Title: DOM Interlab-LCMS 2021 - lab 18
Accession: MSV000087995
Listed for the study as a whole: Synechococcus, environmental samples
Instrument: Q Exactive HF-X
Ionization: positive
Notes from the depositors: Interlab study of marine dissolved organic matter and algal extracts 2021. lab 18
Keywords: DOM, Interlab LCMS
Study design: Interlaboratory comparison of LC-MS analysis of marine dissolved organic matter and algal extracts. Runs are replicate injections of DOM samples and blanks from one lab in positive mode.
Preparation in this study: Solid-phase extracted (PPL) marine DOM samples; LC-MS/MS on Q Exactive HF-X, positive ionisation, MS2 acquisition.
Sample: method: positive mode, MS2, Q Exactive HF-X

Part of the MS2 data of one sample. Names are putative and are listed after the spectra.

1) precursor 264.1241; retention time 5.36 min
147.0805	4
159.0806	6	C11H11O+
161.0960	5	C11H13O+
173.0962	4	C12H13O+ (loss of C2H5NO3)
175.0756	4	C11H11O2+ (loss of C3H7NO2)
175.1118	5	C12H15O+ (loss of C2H3NO3)
177.0911	5	C11H13O2+ (loss of C3H5NO2)
186.0913	5	C12H12NO+ (loss of C2H6O3)
189.0910	5	C12H13O2+ (loss of C2H5NO2)
203.0705	7	C12H11O3+ (loss of C2H7NO)
203.1067	8	C13H15O2+ (loss of CH3NO2)
204.1020	100	C12H14NO2+ (loss of C2H4O2)
205.0866	7	C12H13O3+ (loss of C2H5NO)
205.1056	11
217.0861	5	C13H13O3+ (loss of CH5NO)
217.1225	5
219.1019	6	C13H15O3+ (loss of CH3NO)
228.1709	6
232.0966	5	C13H14NO3+ (loss of CH4O)
245.1169	5
262.1797	6
264.1229	88	C14H18NO4+ (precursor)
2) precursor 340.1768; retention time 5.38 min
88.0399	30	C3H6NO2+
95.0860	21	C7H11+
161.0962	18	C11H13O+
173.0961	26	C12H13O+
175.1119	30	C12H15O+
189.0910	22	C12H13O2+
201.0912	21
203.1069	38	C13H15O2+
217.0862	20
219.1018	27	C13H15O3+
233.1172	21	C14H17O3+
261.1120	24	C15H17O4+ (loss of C2H9NO2)
279.1219	23	C15H19O5+ (loss of C2H7NO)
289.1059	18
294.1704	32	C16H24NO4+ (loss of CH2O2)
305.1382	18	C17H21O5+ (loss of H2O + NH3)
308.1129	33
321.1308	19
322.1281	20
323.1479	20	C17H23O6+ (loss of NH3)
338.2328	23
340.1740	100	C17H26NO6+ (precursor)
3) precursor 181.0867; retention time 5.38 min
93.0704	24	C7H9+ (loss of C3H4O3)
107.0859	27	C8H11+ (loss of C2H2O3)
109.0652	33	C7H9O+ (loss of C3H4O2)
113.9640	27
119.0858	18	C9H11+ (loss of CH2O3)
121.0651	47	C8H9O+ (loss of C2H4O2)
121.1014	31
123.0807	39	C8H11O+ (loss of C2H2O2)
133.1013	20
135.0806	47	C9H11O+ (loss of CH2O2)
137.0962	14	C9H13O+ (loss of CO2)
139.0755	22	C8H11O2+ (loss of C2H2O)
141.9587	15
149.0598	15	C9H9O2+ (loss of CH4O)
151.0754	21	C9H11O2+ (loss of CH2O)
153.0911	28	C9H13O2+ (loss of CO)
163.0754	19	C10H11O2+ (loss of H2O)
163.1118	14
179.0708	23
179.0858	18
179.1067	33
181.0861	100	C10H13O3+ (precursor)
4) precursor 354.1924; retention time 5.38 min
88.0399	19	C3H6NO2+
95.0860	19	C7H11+
145.1012	7	C11H13+
173.0961	8	C12H13O+
177.0910	8	C11H13O2+
187.1122	9	C13H15O+
189.0912	8	C12H13O2+
191.1066	8	C12H15O2+
203.1068	8	C13H15O2+
215.1071	8
231.1019	8
233.1172	7	C14H17O3+
259.0960	7	C15H15O4+ (loss of C3H13NO2)
275.1266	7
277.1070	7	C15H17O5+ (loss of C3H11NO)
291.1212	7
294.1700	8	C16H24NO4+ (loss of C2H4O2)
308.1855	72	C17H26NO4+ (loss of CH2O2)
309.1888	14
335.1461	7
336.1445	7
354.1911	100	C18H28NO6+ (precursor)
5) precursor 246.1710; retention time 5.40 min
107.0860	15	C8H11+
109.0652	75	C7H9O+
123.0808	14	C8H11O+
123.1171	16	C9H15+
135.0806	27	C9H11O+
153.0911	31	C9H13O2+ (loss of C3H11NO2)
169.0860	100	C9H13O3+ (loss of C3H11NO)
173.0963	16
175.1119	18	C12H15O+ (loss of H9NO3)
181.0861	36
183.1381	16	C11H19O2+ (loss of CH5NO2)
185.0962	20
187.0756	20
187.1117	17
191.1068	15
193.1225	48	C12H17O2+ (loss of 2 H2O + NH3)
201.0912	16
209.1175	40
211.1330	20	C12H19O3+ (loss of H2O + NH3)
227.1279	18
229.1074	20
229.1436	15	C12H21O4+ (loss of NH3)
6) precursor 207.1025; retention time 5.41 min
93.0704	5	C7H9+
99.0445	5	C5H7O2+
105.0703	6	C8H9+
119.0858	9	C9H11+ (loss of C3H4O3)
121.0650	10	C8H9O+ (loss of C4H6O2)
123.0807	6	C8H11O+ (loss of C4H4O2)
131.0857	5	C10H11+ (loss of C2H4O3)
135.0806	5	C9H11O+ (loss of C3H4O2)
145.1013	14	C11H13+ (loss of CH2O3)
147.0805	18	C10H11O+ (loss of C2H4O2)
149.0598	100	C9H9O2+ (loss of C3H6O)
149.0962	15	C10H13O+ (loss of C2H2O2)
150.0632	8
161.0962	9	C11H13O+ (loss of CH2O2)
163.1118	15	C11H15O+ (loss of CO2)
165.0911	10	C10H13O2+ (loss of C2H2O)
179.1066	6	C11H15O2+ (loss of CO)
189.0911	13	C12H13O2+ (loss of H2O)
191.1067	12
205.0864	10
205.1225	21
207.1017	50	C12H15O3+ (precursor)
7) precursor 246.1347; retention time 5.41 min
109.0652	58	C7H9O+
123.0807	13	C8H11O+
135.0806	16	C9H11O+
153.0911	33	C9H13O2+ (loss of C2H7NO3)
157.1015	11
167.1068	11	C10H15O2+ (loss of CH5NO3)
169.0860	100	C9H13O3+ (loss of C2H7NO2)
170.0893	12
173.0963	12
181.0861	37	C10H13O3+ (loss of CH7NO2)
185.0963	12
187.0757	12
187.1119	12
191.1068	13
193.1224	19
199.0966	10	C10H15O4+ (loss of CH5NO)
201.0912	12
209.1174	39
210.1208	11
213.1124	10
227.1279	18
229.1071	21	C11H17O5+ (loss of NH3)
8) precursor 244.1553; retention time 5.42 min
109.0652	32	C7H9O+
123.0807	12	C8H11O+
145.1013	9	C11H13+ (loss of CH9NO4)
157.1014	9
163.1119	11	C11H15O+ (loss of CH7NO3)
169.0861	77	C9H13O3+ (loss of C3H9NO)
171.0806	8
171.1170	9
173.0964	8	C12H13O+ (loss of H9NO3)
181.1225	9	C11H17O2+ (loss of CH5NO2)
183.0808	8
183.1171	8
185.0963	12
191.1068	24	C12H15O2+ (loss of 2 H2O + NH3)
193.1225	8
199.1120	12
201.0913	8
209.1174	100	C12H17O3+ (loss of H2O + NH3)
210.1209	12
215.1071	8
227.1279	50	C12H19O4+ (loss of NH3)
229.1075	9
9) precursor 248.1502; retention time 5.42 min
107.0860	13	C8H11+
109.0652	22	C7H9O+
135.0806	22	C9H11O+
145.1013	14
153.0911	98	C9H13O2+ (loss of C2H9NO3)
159.0806	16	C11H11O+ (loss of H11NO4)
159.1169	13
161.0962	19
167.1069	25	C10H15O2+ (loss of CH7NO3)
169.0862	19	C9H13O3+ (loss of C2H9NO2)
173.0964	15
175.0756	12
175.1119	13
181.0861	100	C10H13O3+ (loss of CH9NO2)
187.0757	20
187.1119	21
189.0912	26
199.0967	29	C10H15O4+ (loss of CH7NO)
201.0912	16
203.1069	18
213.1123	27	C11H17O4+ (loss of H2O + NH3)
219.1021	11
10) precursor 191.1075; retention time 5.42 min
91.0548	12	C7H7+
105.0704	12	C8H9+ (loss of C4H6O2)
109.1016	25	C8H13+ (loss of C4H2O2)
117.0702	11	C9H9+ (loss of C3H6O2)
119.0859	14	C9H11+ (loss of C3H4O2)
121.0651	8	C8H9O+ (loss of C4H6O)
131.0857	24	C10H11+ (loss of C2H4O2)
135.0806	16	C9H11O+ (loss of C3H4O)
145.0650	9	C10H9O+ (loss of C2H6O)
145.1013	37	C11H13+ (loss of CH2O2)
147.0806	13	C10H11O+ (loss of C2H4O)
147.1169	10	C11H15+ (loss of CO2)
149.0235	16
149.0963	13	C10H13O+ (loss of C2H2O)
161.0962	9	C11H13O+ (loss of CH2O)
163.0755	15	C10H11O2+ (loss of C2H4)
163.1119	17	C11H15O+ (loss of CO)
173.0963	17	C12H13O+ (loss of H2O)
173.1175	10
189.0913	36
189.1277	17
191.1068	100	C12H15O2+ (precursor)
11) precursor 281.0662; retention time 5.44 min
60.0815	22	C3H10N+
143.0731	8
149.0235	13
159.0806	6
161.0962	6
163.0754	6
175.0755	6
177.0911	7
189.0913	5
205.0863	6
219.1020	7
221.0809	7
221.1173	6
221.9915	100	C10H9BrN+ (loss of C3H9N)
222.9950	11
223.9893	45
235.1329	6
248.0914	7
263.1277	6
279.1216	11
279.1376	6
281.0647	31	C13H18BrN2+ (precursor)
12) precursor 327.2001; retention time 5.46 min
95.0860	14	C7H11+
97.0112	11	C5H5S+
107.0860	9	C8H11+
111.0267	14	C6H7S+
113.0423	9	C6H9S+
131.0856	11	C10H11+
141.0369	29	C7H9OS+
145.1013	14	C11H13+
171.0477	14	C8H11O2S+
173.0634	16	C8H13O2S+
209.0985	9
215.1793	9	C16H23+
235.1513	11	C15H23S+ (loss of C3H8O3)
239.1075	12
241.1250	15	C13H21O2S+ (loss of C5H10O)
249.1672	12	C16H25S+ (loss of C2H6O3)
277.1622	16	C17H25OS+ (loss of CH6O2)
295.1721	11	C17H27O2S+ (loss of CH4O)
296.1132	11
309.1330	11
309.1881	30	C18H29O2S+ (loss of H2O)
327.1985	100	C18H31O3S+ (precursor)
13) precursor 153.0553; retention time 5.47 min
55.0185	2
79.0549	4
83.0497	2
93.0704	3
95.0496	2
95.0860	2
97.0653	24	C6H9O+ (loss of C2O2)
107.0495	2
107.0859	3
109.0652	2
109.1015	2
111.0444	5	C6H7O2+ (loss of C2H2O)
113.9640	5
123.0807	2
125.0599	100	C7H9O2+ (loss of CO)
125.0961	2
126.0631	7
135.0441	2
143.0703	9
151.0755	3
151.1119	2
153.0547	29	C8H9O3+ (precursor)
14) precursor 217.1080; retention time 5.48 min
97.0653	27	C6H9O+
111.0444	20	C6H7O2+
125.0600	100	C7H9O2+ (loss of C3H8O3)
126.0633	7
143.0705	6	C7H11O3+ (loss of C3H6O2)
143.0856	3
145.1014	3
149.0598	3
153.0547	96	C8H9O3+ (loss of C2H8O2)
154.0580	8
157.0651	2
157.0860	27	C8H13O3+ (loss of C2H4O2)
157.1013	5
159.0806	3
159.1170	2
167.0704	2
171.0804	2
171.1170	5
173.0964	3
185.0810	20	C9H13O4+ (loss of CH4O)
189.0912	4
215.1071	4
15) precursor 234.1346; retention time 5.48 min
97.0653	12	C6H9O+
111.0444	10	C6H7O2+
125.0599	57	C7H9O2+
126.0632	3
143.0704	3
145.1013	3
147.0805	3
153.0547	100	C8H9O3+ (loss of C2H11NO2)
154.0580	8
157.0860	29	C8H13O3+ (loss of C2H7NO2)
159.0804	3
161.0962	3
173.0599	3
173.0963	6
175.0755	6
175.1119	3
185.0809	71	C9H13O4+ (loss of CH7NO)
186.0843	7
187.1118	4
189.0912	4
191.1068	3
215.0818	4
16) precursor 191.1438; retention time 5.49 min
85.0654	19	C5H9O+
91.0547	15	C7H7+
105.0703	35	C8H9+ (loss of C5H10O)
119.0858	30	C9H11+ (loss of C4H8O)
121.1014	16
131.0857	41	C10H11+ (loss of C3H8O)
133.0650	20	C9H9O+ (loss of C4H10)
133.1013	83	C10H13+ (loss of C3H6O)
135.0806	76	C9H11O+ (loss of C4H8)
145.1013	42	C11H13+ (loss of C2H6O)
147.0806	20	C10H11O+ (loss of C3H8)
147.1169	89	C11H15+ (loss of C2H4O)
149.0235	27
149.0599	15
149.0963	52	C10H13O+ (loss of C3H6)
149.1327	17	C11H17+ (loss of C2H2O)
163.0755	27
163.1118	24	C11H15O+ (loss of C2H4)
173.0963	22
173.1326	31	C13H17+ (loss of H2O)
189.1278	18
191.1432	100	C13H19O+ (precursor)
17) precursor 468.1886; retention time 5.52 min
135.0804	50	C9H11O+
149.0599	51	C9H9O2+
151.0756	64	C9H11O2+
227.1071	58	C15H15O2+
255.1014	57	C16H15O3+
297.1124	51
299.1274	52	C18H19O4+
315.1229	51	C18H19O5+
357.1329	51	C20H21O6+
371.1489	60	C21H23O6+ (loss of CH7NO4)
373.1256	65
389.1226	53	C20H21O8+ (loss of C2H9NO2)
389.1586	60	C21H25O7+ (loss of CH5NO3)
403.1385	52	C21H23O8+ (loss of CH7NO2)
405.1538	60	C21H25O8+ (loss of CH5NO2)
419.1346	58	C21H23O9+ (loss of CH7NO)
433.1492	100	C22H25O9+ (loss of H2O + NH3)
433.1853	77
435.1672	70
450.1778	50	C22H28NO9+ (loss of H2O)
451.1599	70	C22H27O10+ (loss of NH3)
468.1847	100	C22H30NO10+ (precursor)
18) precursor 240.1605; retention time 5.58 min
121.1015	13
123.0807	37	C8H11O+
135.0806	13	C9H11O+
137.0961	15	C9H13O+
161.0961	12	C11H13O+ (loss of C2H9NO2)
163.0755	12	C10H11O2+ (loss of C3H11NO)
163.1118	26	C11H15O+ (loss of C2H7NO2)
165.0911	70	C10H13O2+ (loss of C3H9NO)
168.0576	26
179.0704	19
179.1068	20	C11H15O2+ (loss of C2H7NO)
181.0861	24	C10H13O3+ (loss of C3H9N)
181.1224	62	C11H17O2+ (loss of C2H5NO)
193.0861	12
193.1225	13	C12H17O2+ (loss of CH5NO)
195.1170	13
205.1225	32	C13H17O2+ (loss of H2O + NH3)
211.1117	13
213.0914	14
221.1171	16
223.1330	100	C13H19O3+ (loss of NH3)
224.1367	13
19) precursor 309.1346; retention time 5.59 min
109.0652	30	C7H9O+
119.0858	32	C9H11+
159.0805	31	C11H11O+
161.0962	39	C11H13O+
173.0964	35	C12H13O+
175.0756	38	C11H11O2+
177.0911	31	C11H13O2+
187.1118	30	C13H15O+
189.0910	52	C12H13O2+
203.1069	52	C13H15O2+
205.0863	36	C12H13O3+
217.0861	39	C13H13O3+ (loss of C3H8O3)
231.1018	47	C14H15O3+ (loss of C2H6O3)
233.1174	36	C14H17O3+ (loss of C2H4O3)
245.1175	32	C15H17O3+ (loss of CH2O2 + H2O)
249.1126	41	C14H17O4+ (loss of C2H4O2)
263.1284	38	C15H19O4+ (loss of CH2O2)
276.1222	38
290.1383	32
291.1221	47	C16H19O5+ (loss of H2O)
293.1390	41
309.1327	100	C16H21O6+ (precursor)
20) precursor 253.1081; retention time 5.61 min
135.0806	7	C9H11O+
147.0805	9	C10H11O+
149.0963	8	C10H13O+
151.0755	7	C9H11O2+
165.0912	7	C10H13O2+ (loss of C3H4O3)
175.0755	12	C11H11O2+ (loss of C2H6O3)
177.0912	13	C11H13O2+ (loss of C2H4O3)
179.0706	8	C10H11O3+ (loss of C3H6O2)
181.0862	7	C10H13O3+ (loss of C3H4O2)
191.1068	8	C12H15O2+ (loss of CH2O3)
193.0863	28	C11H13O3+ (loss of C2H4O2)
195.1019	10	C11H15O3+ (loss of C2H2O2)
207.1019	11	C12H15O3+ (loss of CH2O2)
211.0966	100	C11H15O4+ (loss of C2H2O)
212.1000	10
221.0810	10	C12H13O4+ (loss of CH4O)
221.0926	11
221.1288	8
235.0966	7	C13H15O4+ (loss of H2O)
251.1070	7
251.1281	10
253.1071	75	C13H17O5+ (precursor)

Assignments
1 (264.1241): Composition C14H18NO4+; not identified further. Confidence 1.00.
2 (340.1768): Composition C17H26NO6+; not identified further.
3 (181.0867): Composition C10H13O3+; not identified further.
4 (354.1924): Composition C18H28NO6+; not identified further.
5 (246.1710): Composition C12H24NO4+; not identified further. Confidence 0.99.
6 (207.1025): Composition C12H15O3+; not identified further.
7 (246.1347): Ion C11H20NO5+, likely [M+NH4]+ of C11H16O5; structure open.
8 (244.1553): Ion C12H22NO4+, likely [M+NH4]+ of C12H18O4; structure open. Confidence 1.00.
9 (248.1502): Ion C11H22NO5+, likely [M+NH4]+ of C11H18O5; structure open. Confidence 1.00.
10 (191.1075): Composition C12H15O2+; not identified further. Confidence 1.00.
11 (281.0662): Composition C13H18BrN2+; not identified further.
12 (327.2001): Composition C18H31O3S+; not identified further.
13 (153.0553): Composition C8H9O3+; not identified further. Co-elutes with 14, which gives this ion as a fragment: possibly formed in the source.
14 (217.1080): Ion C10H17O5+, likely [M+H]+ of C10H16O5; structure open.
Structure candidates for C10H16O5 [M+H]+, most likely first: 0.06 dimethyl 4-oxooctanedioate, COC(=O)CCCC(=O)CCC(=O)OC | 0.04 dimethyl 3-acetylhexanedioate, COC(=O)CCC(CC(=O)OC)C(C)=O | 0.90 none of these
15 (234.1346): Ion C10H20NO5+, likely [M+NH4]+ of C10H16O5; structure open.
16 (191.1438): Composition C13H19O+; not identified further.
17 (468.1886): Composition C22H30NO10+; not identified further.
18 (240.1605): Composition C13H22NO3+; not identified further. Confidence 1.00.
19 (309.1346): Ion C16H21O6+, likely [M+H]+ of C16H20O6; structure open.
20 (253.1081): Composition C13H17O5+; not identified further. Confidence 1.00.
